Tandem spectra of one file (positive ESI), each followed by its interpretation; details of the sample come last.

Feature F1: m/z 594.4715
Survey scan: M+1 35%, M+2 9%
109.1012 | 5 = C8H13+; 121.1030 | 4 = C9H13+; 123.1193 | 5; 133.1010 | 7 = C10H13+; 135.1171 | 8 = C10H15+; 147.1151 | 9; 161.1321 | 10 = C12H17+; 175.1472 | 5 = C13H19+
213.1669 | 4; 229.1983 | 4; 243.1983 | 3; 243.2127 | 4 = C18H27+; 257.2317 | 4; 397.3803 | 100 = C29H49+; 398.3836 | 18; 398.4057 | 4
Result: Formula C35H60O6, ion [M+NH4]+. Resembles Daucosterol (CC(C)C(CC)CCC(C)C1CCC2C3CC=C4CC(OC5OC(CO)C(O)C(O)C5O)CCC4(C)C3CCC12C) but not peak for peak; possibly an isomer. (Lipids and lipid-like molecules / Steroids and steroid derivatives). Retention time: 3.4 min. CE 20.

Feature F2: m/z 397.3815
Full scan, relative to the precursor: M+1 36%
105.0720 | 89; 105.1109 | 20; 107.0847 | 45 = C8H11+; 109.1019 | 65 = C8H13+; 111.1182 | 13 = C8H15+; 121.1002 | 27 = C9H13+; 123.1137 | 46; 131.0817 | 13
133.1020 | 14 = C10H13+; 133.1132 | 35; 135.1151 | 100 = C10H15+; 145.0950 | 17; 147.1162 | 69 = C11H15+; 148.1183 | 19; 149.1311 | 33 = C11H17+; 159.1105 | 12
161.1315 | 85 = C12H17+; 173.1327 | 15 = C13H17+; 175.1444 | 32; 175.1539 | 27; 177.1705 | 21; 187.1490 | 27 = C14H19+; 189.1691 | 13; 201.1653 | 26 = C15H21+
215.1831 | 27; 262.2529 | 35; 301.3073 | 15; 340.3588 | 16
Result: Composition C29H49+; not identified further. May be an in-source fragment. (p = 0.97). Retention time: 3.4 min. CE 20.

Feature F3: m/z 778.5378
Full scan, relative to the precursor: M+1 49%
184.0735 | 100 = C5H15NO4P+; 185.0776 | 6; 778.5361 | 18 = C44H77NO8P+ precursor
Result: Ion C44H77NO8P+, likely [M+H]+ of C44H76NO8P; structure open. Class: Glycerophospholipids. (p = 0.96). Retention time: 3.6 min. CE 20.

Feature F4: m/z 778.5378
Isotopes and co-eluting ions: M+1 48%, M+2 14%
184.0732 | 100 = C5H15NO4P+; 185.0770 | 5; 778.5361 | 18 = C44H77NO8P+ precursor
Result: Ion C44H77NO8P+, likely [M+H]+ of C44H76NO8P; structure open. Class: Glycerophospholipids. (p = 0.96). Retention time: 3.6 min. CE 20.

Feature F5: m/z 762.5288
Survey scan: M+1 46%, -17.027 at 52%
572.4727 | 4; 573.4872 | 100 = C37H65O4+; 574.4891 | 46; 575.4938 | 9
Result: [M+NH4]+ of PG 34:3, C40H73O10P (rule-based lipid annotation). Retention time: 3.6 min. CE 20.

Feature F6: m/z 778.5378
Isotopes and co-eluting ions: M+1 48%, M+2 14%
184.0731 | 100 = C5H15NO4P+; 185.0762 | 6; 778.5372 | 19 = C44H77NO8P+ precursor
Result: Ion C44H77NO8P+, likely [M+H]+ of C44H76NO8P; structure open. Class: Glycerophospholipids. (p = 0.96). Retention time: 3.6 min. CE 20.

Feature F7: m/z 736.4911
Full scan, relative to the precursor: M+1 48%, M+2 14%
109.1043 | 3; 121.1027 | 6 = C9H13+; 135.1210 | 4; 595.4713 | 100 = C39H63O4+; 596.4752 | 42; 597.4705 | 11; 736.4906 | 5 = C41H71NO8P+ precursor
Result: phosphatidylethanolamine; PE 36:6; C41H70NO8P; [M+H]+. Only the total of carbons and double bonds is known. Retention time: 3.6 min. CE 20.

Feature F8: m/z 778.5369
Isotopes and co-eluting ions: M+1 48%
184.0735 | 100 = C5H15NO4P+; 185.0770 | 7; 778.5380 | 21 = C44H77NO8P+ precursor
Result: Ion C44H77NO8P+, likely [M+H]+ of C44H76NO8P; structure open. Class: Glycerophospholipids. (p = 0.96). Retention time: 3.6 min. CE 20.

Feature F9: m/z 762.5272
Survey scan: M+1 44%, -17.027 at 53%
573.4873 | 100 = C37H65O4+; 574.4897 | 49; 575.4980 | 9
Result: phosphatidylglycerol (or its isomer BMP); PG 34:3; C40H73O10P; [M+NH4]+. Retention time: 3.6 min. CE 20.

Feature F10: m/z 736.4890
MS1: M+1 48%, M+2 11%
107.0855 | 5 = C8H11+; 109.1027 | 4; 121.1026 | 5 = C9H13+; 161.1316 | 4; 221.1436 | 5; 595.4736 | 100 = C39H63O4+; 596.4503 | 9; 596.4737 | 27
597.4700 | 5; 736.4940 | 6 = C41H71NO8P+ precursor
Result: Fragments are those of a phosphatidylethanolamine. Mass fits PE 36:6, C41H70NO8P, as [M+H]+. Retention time: 3.6 min. CE 20.

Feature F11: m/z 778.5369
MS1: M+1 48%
184.0733 | 100 = C5H15NO4P+; 185.0773 | 6; 778.5358 | 23 = C44H77NO8P+ precursor
Result: Ion C44H77NO8P+, likely [M+H]+ of C44H76NO8P; structure open. Class: Glycerophospholipids. (p = 0.96). Retention time: 3.7 min. CE 20.

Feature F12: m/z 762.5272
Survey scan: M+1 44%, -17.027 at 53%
573.4877 | 100 = C37H65O4+; 574.4896 | 49; 575.4948 | 7
Result: phosphatidylglycerol (or its isomer BMP); PG 34:3; C40H73O10P; [M+NH4]+. Sum composition; the individual chains are not resolved. Retention time: 3.7 min. CE 20.

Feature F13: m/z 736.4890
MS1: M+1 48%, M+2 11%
107.0873 | 6 = C8H11+; 109.0997 | 3; 121.1032 | 9; 133.0978 | 4; 149.1386 | 6; 573.5203 | 4; 595.4713 | 100 = C39H63O4+; 596.4752 | 71 = C35H67NO4P+
597.4736 | 10
Result: Lipid: PE 36:6 (C41H70NO8P, [M+H]+). Retention time: 3.7 min. CE 20.

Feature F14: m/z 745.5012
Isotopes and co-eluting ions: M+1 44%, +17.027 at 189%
155.0124 | 5; 261.2185 | 3; 313.2754 | 3; 573.4896 | 100 = C37H65O4+; 574.4934 | 47; 575.4915 | 9
Result: Ion C40H74O10P+, likely [M+H]+ of C40H73O10P; structure open. Class: Glycerophospholipids. (p = 0.99). Retention time: 3.7 min. CE 20.

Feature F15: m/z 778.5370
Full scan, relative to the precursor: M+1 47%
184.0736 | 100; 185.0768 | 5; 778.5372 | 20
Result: Ion C44H77NO8P+, likely [M+H]+ of C44H76NO8P; structure open. Class: Glycerophospholipids. (p = 0.96). Retention time: 3.7 min. CE 20.

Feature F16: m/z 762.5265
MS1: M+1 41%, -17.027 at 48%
109.0998 | 3; 261.2275 | 4; 573.4203 | 3; 573.4866 | 100 = C37H65O4+; 574.4810 | 20 = C36H64NO4+; 574.5068 | 15; 575.4963 | 8; 603.1402 | 3
Result: PG 34:3, C40H73O10P, [M+NH4]+; phosphatidylglycerol (or its isomer BMP) by its class-specific fragments. Sum composition; the individual chains are not resolved. Retention time: 3.7 min. CE 20.

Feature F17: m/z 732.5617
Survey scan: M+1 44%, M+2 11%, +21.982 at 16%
161.1313 | 3; 262.2415 | 7; 262.2531 | 19 = C18H32N+; 263.2333 | 4; 263.2493 | 18; 272.2572 | 8 = C16H34NO2+; 280.2104 | 3; 280.2611 | 29 = C18H34NO+
281.2647 | 3; 298.2777 | 17; 299.2774 | 4; 314.2641 | 4; 516.4804 | 5; 534.4886 | 21 = C34H64NO3+; 535.4845 | 6 = C38H63O+; 535.5140 | 3
552.5004 | 87 = C34H66NO4+; 553.4752 | 8; 553.5025 | 39; 553.5364 | 5 = C39H69O+; 570.5071 | 100 = C34H68NO5+; 571.5115 | 41; 572.5099 | 3; 572.5388 | 4
Result: Ion C40H78NO10+, likely [M+H]+ of C40H77NO10; structure open. Class: Sphingolipids. (p = 0.96). Retention time: 3.7 min. CE 20.

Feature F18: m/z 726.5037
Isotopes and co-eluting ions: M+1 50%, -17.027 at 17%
133.1016 | 11 = C10H13+; 135.1162 | 5 = C10H15+; 149.1321 | 4; 169.0253 | 4 = C4H10O5P+; 184.0755 | 20; 317.2447 | 3; 594.6000 | 4; 597.4877 | 100
598.4930 | 47; 599.4910 | 6
Result: Composition C40H73NO8P+; not identified further. Class: Glycerophospholipids. (p = 0.98). Retention time: 3.7 min. CE 20.

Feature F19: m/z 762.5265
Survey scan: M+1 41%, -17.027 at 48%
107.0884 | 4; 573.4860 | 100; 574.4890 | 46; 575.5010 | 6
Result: Fragments are those of a phosphatidylglycerol (or its isomer BMP). Mass fits PG 34:3, C40H73O10P, as [M+NH4]+. Only the total of carbons and double bonds is known. Retention time: 3.7 min. CE 20.

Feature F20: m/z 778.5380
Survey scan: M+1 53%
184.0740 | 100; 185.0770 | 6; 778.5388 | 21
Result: Ion C44H77NO8P+, likely [M+H]+ of C44H76NO8P; structure open. Class: Glycerophospholipids. (p = 0.96). Retention time: 3.7 min. CE 20.

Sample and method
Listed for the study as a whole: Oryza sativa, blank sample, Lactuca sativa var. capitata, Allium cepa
Acquired on: Waters Xevo G2 Q-Tof
Sample: organism: Helianthus annuus; growth med: soil (promix and vermiculite); cultivar: Coconut ice
Study: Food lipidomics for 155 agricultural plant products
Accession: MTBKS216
